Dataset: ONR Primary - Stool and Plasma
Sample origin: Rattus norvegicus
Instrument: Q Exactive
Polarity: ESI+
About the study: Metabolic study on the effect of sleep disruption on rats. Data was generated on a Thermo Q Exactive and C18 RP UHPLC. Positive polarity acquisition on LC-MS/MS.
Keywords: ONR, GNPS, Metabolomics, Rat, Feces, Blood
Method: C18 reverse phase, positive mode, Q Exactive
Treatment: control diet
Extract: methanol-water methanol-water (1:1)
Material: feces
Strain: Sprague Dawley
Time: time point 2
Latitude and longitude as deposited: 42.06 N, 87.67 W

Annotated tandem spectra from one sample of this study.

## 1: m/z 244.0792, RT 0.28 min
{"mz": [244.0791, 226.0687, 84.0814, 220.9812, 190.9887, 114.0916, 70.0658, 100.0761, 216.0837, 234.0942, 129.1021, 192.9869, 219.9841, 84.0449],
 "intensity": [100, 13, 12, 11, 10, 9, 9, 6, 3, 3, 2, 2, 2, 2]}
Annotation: Ion C8H15NNaO6+, likely [M+Na]+ of C8H15NO6; structure open.
Structure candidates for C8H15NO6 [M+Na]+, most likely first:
- CN(C=O)C1C(O)OC(CO)C(O)C1O 0.21
- N-acetylglucosamine, CC(=O)NC1C(O)OC(CO)C(O)C1O 0.17
- none of these 0.62
Assigned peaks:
- 244.0791 C8H15NNaO6+ precursor
- 226.0687 C8H13NNaO5+
- 216.0837 C7H15NNaO5+
- 114.0916 C6H12NO+
- 100.0761 C5H10NO+
- 84.0814 C5H10N+
- 84.0449 C4H6NO+
- 70.0658 C4H8N+

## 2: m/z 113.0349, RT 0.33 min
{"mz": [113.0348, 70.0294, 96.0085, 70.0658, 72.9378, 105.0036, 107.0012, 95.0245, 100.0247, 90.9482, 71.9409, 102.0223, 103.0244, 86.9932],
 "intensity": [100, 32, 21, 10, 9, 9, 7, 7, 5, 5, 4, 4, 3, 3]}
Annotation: Ion C4H5N2O2+, likely [M+H]+ of C4H4N2O2; structure open.
Structure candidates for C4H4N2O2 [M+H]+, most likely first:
- Uracil, O=c1cc[nH]c(=O)[nH]1 0.49
- 4-iminooxazin-3-one, N=c1cco[nH]c1=O 0.03
- none of these 0.48
Assigned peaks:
- 113.0348 C4H5N2O2+ precursor
- 96.0085 C4H2NO2+
- 95.0245 C4H3N2O+
- 70.0294 C3H4NO+

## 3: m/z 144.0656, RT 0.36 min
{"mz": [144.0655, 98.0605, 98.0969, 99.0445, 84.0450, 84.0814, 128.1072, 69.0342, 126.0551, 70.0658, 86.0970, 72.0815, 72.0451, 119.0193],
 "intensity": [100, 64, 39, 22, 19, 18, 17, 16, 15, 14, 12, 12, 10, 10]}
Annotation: The ion is C6H10NO3+. Possibly formed in the source.
Assigned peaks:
- 144.0655 C6H10NO3+ precursor
- 126.0551 C6H8NO2+
- 99.0445 C5H7O2+
- 98.0605 C5H8NO+
- 84.0450 C4H6NO+
- 72.0815 C4H10N+
- 72.0451 C3H6NO+
- 70.0658 C4H8N+
- 69.0342 C4H5O+
